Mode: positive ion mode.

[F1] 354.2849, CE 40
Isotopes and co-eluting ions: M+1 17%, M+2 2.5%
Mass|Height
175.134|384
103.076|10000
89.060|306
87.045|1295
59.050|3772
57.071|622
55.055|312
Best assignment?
Ion C17H40NO6+, likely [M+NH4]+ of C17H36O6; structure open. Likely class: Organooxygen compounds. RT = 2.8 min.
Assigned peaks: 103.076: C5H11O2+; 87.045: C4H7O2+; 59.050: C3H7O+; 57.071: C4H9+
Ranked candidates for C17H36O6 [M+NH4]+: CCCCOCCOCCOCOCCOCCOCCCC (0.38); not listed (0.62)

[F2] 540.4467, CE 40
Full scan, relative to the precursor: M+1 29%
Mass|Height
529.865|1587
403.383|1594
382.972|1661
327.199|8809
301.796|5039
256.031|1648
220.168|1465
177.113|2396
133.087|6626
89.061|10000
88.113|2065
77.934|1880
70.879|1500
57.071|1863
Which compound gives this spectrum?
Ion formula C28H62NO8+; adduct and structure open. RT = 3.0 min.
Assigned peaks: 403.383: C27H49NO+•; 57.071: C4H9+

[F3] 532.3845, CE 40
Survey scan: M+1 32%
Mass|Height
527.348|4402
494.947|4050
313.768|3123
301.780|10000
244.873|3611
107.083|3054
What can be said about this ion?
Unknown. RT = 3.0 min

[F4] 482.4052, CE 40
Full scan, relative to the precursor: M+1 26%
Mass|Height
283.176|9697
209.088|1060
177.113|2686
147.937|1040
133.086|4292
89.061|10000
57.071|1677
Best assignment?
Ion C25H56NO7+, likely [M+NH4]+ of C25H52O7; structure open. RT = 2.9 min.
Assigned peaks: 57.071: C4H9+
Ranked candidates for C25H52O7 [M+NH4]+: CCCCCCCCCCCCCOCCOCCOCCOCCOCCOCCO (0.28); CCCCCCCCCCCC(C)OCCOCCOCCOCCOCCOCCO (in silico) (0.06); not listed (0.66)

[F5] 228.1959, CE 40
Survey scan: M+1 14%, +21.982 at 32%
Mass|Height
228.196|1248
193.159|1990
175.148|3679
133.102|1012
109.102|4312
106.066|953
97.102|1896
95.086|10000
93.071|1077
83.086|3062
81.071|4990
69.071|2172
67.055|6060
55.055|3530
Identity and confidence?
Ion formula C13H26NO2+; adduct and structure open. RT = 2.9 min.
Assigned peaks: 228.196: C13H26NO2+ (precursor); 193.159: C13H21O+ (H2O + NH3 lost); 175.148: C13H19+ (2 H2O + NH3 lost); 133.102: C10H13+ (C3H13NO2 lost); 109.102: C8H13+ (C5H13NO2 lost); 106.066: C7H8N+ (C6H18O2 lost); 97.102: C7H13+ (C6H13NO2 lost); 95.086: C7H11+ (C6H15NO2 lost); 93.071: C7H9+ (C6H17NO2 lost); 83.086: C6H11+ (C7H15NO2 lost); 81.071: C6H9+ (C7H17NO2 lost); 69.071: C5H9+ (C8H17NO2 lost); 67.055: C5H7+ (C8H19NO2 lost); 55.055: C4H7+ (C9H19NO2 lost)

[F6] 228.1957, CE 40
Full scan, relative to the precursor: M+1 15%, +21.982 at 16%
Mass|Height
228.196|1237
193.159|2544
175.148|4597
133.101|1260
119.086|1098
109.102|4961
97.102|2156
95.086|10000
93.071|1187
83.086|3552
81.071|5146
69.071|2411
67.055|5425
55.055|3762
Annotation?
Ion formula C13H26NO2+; adduct and structure open. RT = 3.1 min.
Assigned peaks: 228.196: C13H26NO2+ (precursor); 193.159: C13H21O+ (H2O + NH3 lost); 175.148: C13H19+ (2 H2O + NH3 lost); 133.101: C10H13+ (C3H13NO2 lost); 119.086: C9H11+ (C4H15NO2 lost); 109.102: C8H13+ (C5H13NO2 lost); 97.102: C7H13+ (C6H13NO2 lost); 95.086: C7H11+ (C6H15NO2 lost); 93.071: C7H9+ (C6H17NO2 lost); 83.086: C6H11+ (C7H15NO2 lost); 81.071: C6H9+ (C7H17NO2 lost); 69.071: C5H9+ (C8H17NO2 lost); 67.055: C5H7+ (C8H19NO2 lost); 55.055: C4H7+ (C9H19NO2 lost)

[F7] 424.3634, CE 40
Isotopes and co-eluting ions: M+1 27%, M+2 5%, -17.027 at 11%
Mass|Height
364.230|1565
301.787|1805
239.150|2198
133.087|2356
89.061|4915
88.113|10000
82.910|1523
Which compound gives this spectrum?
Ion formula C22H50NO6+; adduct and structure open. RT = 2.8 min.
Assigned peaks: 239.150: C10H23O6+ (C12H27N lost)

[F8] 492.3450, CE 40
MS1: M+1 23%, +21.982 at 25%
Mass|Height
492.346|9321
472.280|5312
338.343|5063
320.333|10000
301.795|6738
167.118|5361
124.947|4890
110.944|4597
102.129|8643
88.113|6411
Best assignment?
No annotation. RT = 2.8 min

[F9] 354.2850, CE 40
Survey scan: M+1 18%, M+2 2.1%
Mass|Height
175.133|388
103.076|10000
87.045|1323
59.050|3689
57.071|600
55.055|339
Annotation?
Ion C17H40NO6+, likely [M+NH4]+ of C17H36O6; structure open. RT = 2.9 min.
Assigned peaks: 103.076: C5H11O2+; 87.045: C4H7O2+; 59.050: C3H7O+; 57.071: C4H9+
Ranked candidates for C17H36O6 [M+NH4]+: CCCCOCCOCCOCOCCOCCOCCCC (0.38); not listed (0.62)

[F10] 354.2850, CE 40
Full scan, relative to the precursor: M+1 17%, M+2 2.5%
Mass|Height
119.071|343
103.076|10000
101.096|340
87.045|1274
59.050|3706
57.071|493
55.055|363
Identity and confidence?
Ion C17H40NO6+, likely [M+NH4]+ of C17H36O6; structure open. RT = 2.9 min.
Assigned peaks: 103.076: C5H11O2+; 87.045: C4H7O2+; 59.050: C3H7O+; 57.071: C4H9+
Ranked candidates for C17H36O6 [M+NH4]+: CCCCOCCOCCOCOCCOCCOCCCC (0.38); not listed (0.62)

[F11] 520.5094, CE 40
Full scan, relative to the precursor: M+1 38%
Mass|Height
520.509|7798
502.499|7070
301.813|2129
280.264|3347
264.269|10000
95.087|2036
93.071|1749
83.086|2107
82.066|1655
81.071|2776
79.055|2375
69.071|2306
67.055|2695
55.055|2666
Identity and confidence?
Fragments are those of a ceramide. Mass fits Cer 18:1;O2/16:0, C34H67NO3, as [M+H-H2O]+. Double-bond positions are not determined. RT = 2.9 min.
Assigned peaks: 520.509: C34H66NO2+ (precursor); 95.087: C7H11+; 93.071: C7H9+; 83.086: C6H11+; 82.066: C5H8N+; 81.071: C6H9+; 79.055: C6H7+; 69.071: C5H9+; 67.055: C5H7+; 55.055: C4H7+

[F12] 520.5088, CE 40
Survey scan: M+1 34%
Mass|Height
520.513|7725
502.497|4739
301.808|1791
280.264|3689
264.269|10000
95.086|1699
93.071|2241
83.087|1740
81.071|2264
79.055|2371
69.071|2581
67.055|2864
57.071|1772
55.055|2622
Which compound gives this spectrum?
Level 3: Cer 18:1;O2/16:0 | C34H67NO3 | [M+H-H2O]+. RT = 3.0 min.
Assigned peaks: 520.513: C34H66NO2+ (precursor); 264.269: C18H34N+; 95.086: C7H11+; 93.071: C7H9+; 83.087: C6H11+; 81.071: C6H9+; 79.055: C6H7+; 69.071: C5H9+; 67.055: C5H7+; 57.071: C4H9+; 55.055: C4H7+

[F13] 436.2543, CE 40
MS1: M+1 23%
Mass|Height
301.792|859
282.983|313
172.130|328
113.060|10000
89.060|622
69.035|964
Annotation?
Ion C20H38NO9+, likely [M+NH4]+ of C20H34O9; structure open. Likely class: Carboxylic acids and derivatives. RT = 2.9 min.
Assigned peaks: 113.060: C6H9O2+; 89.060: C4H9O2+; 69.035: C4H5O+
Ranked candidates for C20H34O9 [M+NH4]+: C=C(C)C(=O)OCCOCCOCCOCCOCCOCCOC(=O)C(=C)C (0.56); not listed (0.44)

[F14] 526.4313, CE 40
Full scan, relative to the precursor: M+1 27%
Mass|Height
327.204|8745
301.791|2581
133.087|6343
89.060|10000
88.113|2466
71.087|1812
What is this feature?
Ion formula C27H60NO8+; adduct and structure open. Likely class: Organooxygen compounds. RT = 2.8 min.
Assigned peaks: 327.204: C14H31O8+ (C13H29N lost); 71.087: C5H11+

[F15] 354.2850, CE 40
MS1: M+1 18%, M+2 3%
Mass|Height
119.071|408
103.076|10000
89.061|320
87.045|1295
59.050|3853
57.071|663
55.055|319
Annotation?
Ion C17H40NO6+, likely [M+NH4]+ of C17H36O6; structure open. RT = 3.0 min.
Assigned peaks: 119.071: C5H11O3+; 103.076: C5H11O2+; 87.045: C4H7O2+; 59.050: C3H7O+; 57.071: C4H9+
Ranked candidates for C17H36O6 [M+NH4]+: CCCCOCCOCCOCOCCOCCOCCCC (0.38); not listed (0.62)

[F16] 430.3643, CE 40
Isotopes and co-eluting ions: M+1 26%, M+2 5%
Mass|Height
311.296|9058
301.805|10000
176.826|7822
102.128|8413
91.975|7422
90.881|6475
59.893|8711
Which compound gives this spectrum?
Not annotated. RT = 2.9 min

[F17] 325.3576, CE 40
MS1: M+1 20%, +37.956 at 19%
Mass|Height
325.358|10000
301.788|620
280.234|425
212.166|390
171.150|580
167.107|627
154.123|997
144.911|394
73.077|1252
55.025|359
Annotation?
No annotation. RT = 2.9 min

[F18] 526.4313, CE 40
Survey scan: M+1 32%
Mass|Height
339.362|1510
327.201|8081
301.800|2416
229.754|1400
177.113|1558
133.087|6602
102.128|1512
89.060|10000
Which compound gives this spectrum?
Ion C27H60NO8+, likely [M+NH4]+ of C27H56O8; structure open. RT = 2.9 min.
Ranked candidates for C27H56O8 [M+NH4]+: CCCCCCCCCCCCCOCCOCCOCCOCCOCCOCCOCCO (0.19); CCCCCCCCCCCC(C)OCCOCCOCCOCCOCCOCCOCCO (in silico) (0.10); not listed (0.71)

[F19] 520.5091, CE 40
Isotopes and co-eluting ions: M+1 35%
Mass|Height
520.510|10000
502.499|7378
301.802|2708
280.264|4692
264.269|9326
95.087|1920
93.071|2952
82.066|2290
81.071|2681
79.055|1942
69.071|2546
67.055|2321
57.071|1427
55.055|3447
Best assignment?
Cer 18:1;O2/16:0, C34H67NO3, [M+H-H2O]+; ceramide by its class-specific fragments. Double-bond positions are not determined. RT = 2.8 min.
Assigned peaks: 520.510: C34H66NO2+ (precursor); 280.264: C18H34NO+; 264.269: C18H34N+; 95.087: C7H11+; 93.071: C7H9+; 82.066: C5H8N+; 81.071: C6H9+; 79.055: C6H7+; 69.071: C5H9+; 67.055: C5H7+; 57.071: C4H9+; 55.055: C4H7+

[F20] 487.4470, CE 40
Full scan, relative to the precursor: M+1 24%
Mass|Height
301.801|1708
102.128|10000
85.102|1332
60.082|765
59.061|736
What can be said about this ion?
Formula only (level 4): ion C28H59N2O4+; adduct uncertain. RT = 2.9 min.
Assigned peaks: 102.128: C6H16N+; 85.102: C6H13+; 60.082: C3H10N+; 59.061: C2H7N2+

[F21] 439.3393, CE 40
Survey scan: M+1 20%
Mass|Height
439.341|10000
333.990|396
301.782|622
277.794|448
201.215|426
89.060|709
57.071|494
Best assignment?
Unknown. RT = 3.1 min

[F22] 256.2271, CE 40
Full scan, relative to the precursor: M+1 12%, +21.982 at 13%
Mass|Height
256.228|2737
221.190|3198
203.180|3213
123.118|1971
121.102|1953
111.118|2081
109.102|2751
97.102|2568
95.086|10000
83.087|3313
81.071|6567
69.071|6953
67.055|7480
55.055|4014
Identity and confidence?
Ion C15H30NO2+, likely [M+NH4]+ of C15H26O2; structure open. RT = 2.9 min.
Assigned peaks: 256.228: C15H30NO2+ (precursor); 203.180: C15H23+ (2 H2O + NH3 lost); 123.118: C9H15+ (C6H15NO2 lost); 121.102: C9H13+ (C6H17NO2 lost); 111.118: C8H15+ (C7H15NO2 lost); 109.102: C8H13+ (C7H17NO2 lost); 97.102: C7H13+ (C8H17NO2 lost); 95.086: C7H11+ (C8H19NO2 lost); 83.087: C6H11+ (C9H19NO2 lost); 81.071: C6H9+ (C9H21NO2 lost); 69.071: C5H9+ (C10H21NO2 lost); 67.055: C5H7+ (C10H23NO2 lost); 55.055: C4H7+

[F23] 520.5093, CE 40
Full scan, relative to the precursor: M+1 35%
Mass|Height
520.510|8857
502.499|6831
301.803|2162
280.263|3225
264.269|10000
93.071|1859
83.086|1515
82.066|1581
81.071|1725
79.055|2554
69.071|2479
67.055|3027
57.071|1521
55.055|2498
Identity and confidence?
Fragments are those of a ceramide. Mass fits Cer 18:1;O2/16:0, C34H67NO3, as [M+H-H2O]+. RT = 3.0 min.
Assigned peaks: 520.510: C34H66NO2+ (precursor); 93.071: C7H9+; 83.086: C6H11+; 82.066: C5H8N+; 81.071: C6H9+; 79.055: C6H7+; 69.071: C5H9+; 67.055: C5H7+; 57.071: C4H9+; 55.055: C4H7+

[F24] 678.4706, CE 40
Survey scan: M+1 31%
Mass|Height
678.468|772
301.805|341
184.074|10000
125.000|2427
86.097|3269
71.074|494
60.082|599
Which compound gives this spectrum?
Ion formula C35H69NO9P+; adduct and structure open. RT = 2.9 min.
Assigned peaks: 678.468: C35H69NO9P+ (precursor); 184.074: C5H15NO4P+; 125.000: C2H6O4P+; 86.097: C5H12N+; 60.082: C3H10N+

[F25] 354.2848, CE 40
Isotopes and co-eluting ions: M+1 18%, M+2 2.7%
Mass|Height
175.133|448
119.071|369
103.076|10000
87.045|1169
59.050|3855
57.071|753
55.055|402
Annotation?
Ion C17H40NO6+, likely [M+NH4]+ of C17H36O6; structure open. Likely class: Organooxygen compounds. RT = 3.1 min.
Assigned peaks: 175.133: C9H19O3+ (C8H21NO3 lost); 103.076: C5H11O2+; 87.045: C4H7O2+; 59.050: C3H7O+; 57.071: C4H9+; 55.055: C4H7+
Ranked candidates for C17H36O6 [M+NH4]+: CCCCOCCOCCOCOCCOCCOCCCC (0.38); not listed (0.62)

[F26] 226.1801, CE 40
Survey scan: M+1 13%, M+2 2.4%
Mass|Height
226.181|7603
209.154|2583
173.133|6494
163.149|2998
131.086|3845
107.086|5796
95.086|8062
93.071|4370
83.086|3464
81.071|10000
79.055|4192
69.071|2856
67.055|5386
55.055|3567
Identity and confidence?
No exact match. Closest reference: Brassylic acid, O=C(O)CCCCCCCCCCCC(=O)O ([M+H-H2O]+ 227.1642), shifted by -0.9840 (+HN -O). That gives C13H24NO2+. Treat the relationship as a lead only. RT = 3.0 min.
Assigned peaks: 226.181: C13H24NO2+ (precursor); 209.154: C13H21O2+ (NH3 lost); 173.133: C13H17+ (2 H2O + NH3 lost); 163.149: C12H19+ (CH5NO2 lost); 131.086: C10H11+ (C3H13NO2 lost); 107.086: C8H11+ (C5H13NO2 lost); 95.086: C7H11+ (C6H13NO2 lost); 93.071: C7H9+ (C6H15NO2 lost); 83.086: C6H11+ (C7H13NO2 lost); 81.071: C6H9+ (C7H15NO2 lost); 79.055: C6H7+ (C7H17NO2 lost)

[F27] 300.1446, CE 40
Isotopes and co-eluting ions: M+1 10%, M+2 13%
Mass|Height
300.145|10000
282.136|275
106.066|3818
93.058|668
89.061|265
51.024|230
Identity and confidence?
Ion C14H22NO6+; neutral C14H21NO6, RDBE 5; structure open. RT = 2.9 min.
Assigned peaks: 300.145: C14H22NO6+ (precursor); 282.136: C14H20NO5+ (H2O lost); 106.066: C7H8N+ (C7H14O6 lost); 93.058: C6H7N+•; 89.061: C4H9O2+; 51.024: C4H3+

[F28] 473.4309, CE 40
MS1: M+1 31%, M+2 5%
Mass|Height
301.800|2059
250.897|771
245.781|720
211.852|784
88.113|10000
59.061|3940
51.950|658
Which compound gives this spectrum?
No annotation. RT = 2.9 min

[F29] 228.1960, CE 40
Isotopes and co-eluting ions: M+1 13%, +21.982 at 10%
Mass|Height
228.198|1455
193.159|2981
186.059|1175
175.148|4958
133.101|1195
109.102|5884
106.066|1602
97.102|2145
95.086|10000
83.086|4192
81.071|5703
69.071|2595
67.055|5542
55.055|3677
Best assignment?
Tentative composition C13H26NO2+. RT = 3.0 min.
Assigned peaks: 228.198: C13H26NO2+ (precursor); 193.159: C13H21O+ (H2O + NH3 lost); 175.148: C13H19+ (2 H2O + NH3 lost); 133.101: C10H13+ (C3H13NO2 lost); 109.102: C8H13+ (C5H13NO2 lost); 106.066: C7H8N+ (C6H18O2 lost); 97.102: C7H13+ (C6H13NO2 lost); 95.086: C7H11+ (C6H15NO2 lost); 83.086: C6H11+ (C7H15NO2 lost); 81.071: C6H9+ (C7H17NO2 lost); 69.071: C5H9+ (C8H17NO2 lost); 67.055: C5H7+ (C8H19NO2 lost); 55.055: C4H7+ (C9H19NO2 lost)

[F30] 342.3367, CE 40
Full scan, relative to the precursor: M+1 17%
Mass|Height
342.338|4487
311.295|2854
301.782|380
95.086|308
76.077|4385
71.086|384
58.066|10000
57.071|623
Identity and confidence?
Ion C21H44NO2+, likely [M+H]+ of C21H43NO2; structure open. RT = 2.8 min.
Assigned peaks: 342.338: C21H44NO2+ (precursor); 76.077: C3H10NO+; 58.066: C3H8N+; 57.071: C4H9+
Ranked candidates for C21H43NO2 [M+H]+: N-(2-hydroxyethyl)-N-methyloctadecanamide, CCCCCCCCCCCCCCCCCC(=O)N(C)CCO (0.07); 2-(methylamino)ethyl octadecanoate, CCCCCCCCCCCCCCCCCC(=O)OCCNC (0.03); not listed (0.90)

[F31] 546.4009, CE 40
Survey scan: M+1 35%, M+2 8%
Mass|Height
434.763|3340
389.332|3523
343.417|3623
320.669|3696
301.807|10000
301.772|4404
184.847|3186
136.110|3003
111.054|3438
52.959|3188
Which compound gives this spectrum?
Unknown. RT = 3.0 min

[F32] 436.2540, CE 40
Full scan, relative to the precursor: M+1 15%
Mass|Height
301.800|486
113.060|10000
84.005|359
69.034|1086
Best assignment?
Ion C20H38NO9+, likely [M+NH4]+ of C20H34O9; structure open. RT = 2.8 min.
Assigned peaks: 113.060: C6H9O2+; 69.034: C4H5O+
Ranked candidates for C20H34O9 [M+NH4]+: C=C(C)C(=O)OCCOCCOCCOCCOCCOCCOC(=O)C(=C)C (0.56); not listed (0.44)

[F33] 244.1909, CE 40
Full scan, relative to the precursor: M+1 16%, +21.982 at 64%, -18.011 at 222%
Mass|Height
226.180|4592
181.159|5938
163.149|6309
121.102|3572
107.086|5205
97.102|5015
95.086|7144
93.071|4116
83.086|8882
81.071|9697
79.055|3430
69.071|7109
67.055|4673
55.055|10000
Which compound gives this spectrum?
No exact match. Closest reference: Brassylic acid, O=C(O)CCCCCCCCCCCC(=O)O ([M+H]+ 245.1747), shifted by -0.9840 (+HN -O). Ion C13H26NO3+, neutral C13H25NO3. Most simply O replaced by NH (such as acid to amide), position undetermined. The link is tentative. RT = 3.0 min.
Assigned peaks: 181.159: C12H21O+ (CH5NO2 lost); 163.149: C12H19+ (CH7NO3 lost); 121.102: C9H13+ (C4H13NO3 lost); 107.086: C8H11+ (C5H15NO3 lost); 97.102: C7H13+ (C6H13NO3 lost); 95.086: C7H11+ (C6H15NO3 lost); 93.071: C7H9+ (C6H17NO3 lost); 83.086: C6H11+ (C7H15NO3 lost); 81.071: C6H9+ (C7H17NO3 lost); 79.055: C6H7+ (C7H19NO3 lost); 69.071: C5H9+ (C8H17NO3 lost); 67.055: C5H7+ (C8H19NO3 lost); 55.055: C4H7+ (C9H19NO3 lost)

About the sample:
Sample origin: Homo sapiens; Rickettsia parkeri
Instrument: Thermo Q Exactive HF hybrid Orbitrap
Sample: strain: A549; material: A549 cells; time: 4 days; treatment: Rickettsia parkeri infection
Project: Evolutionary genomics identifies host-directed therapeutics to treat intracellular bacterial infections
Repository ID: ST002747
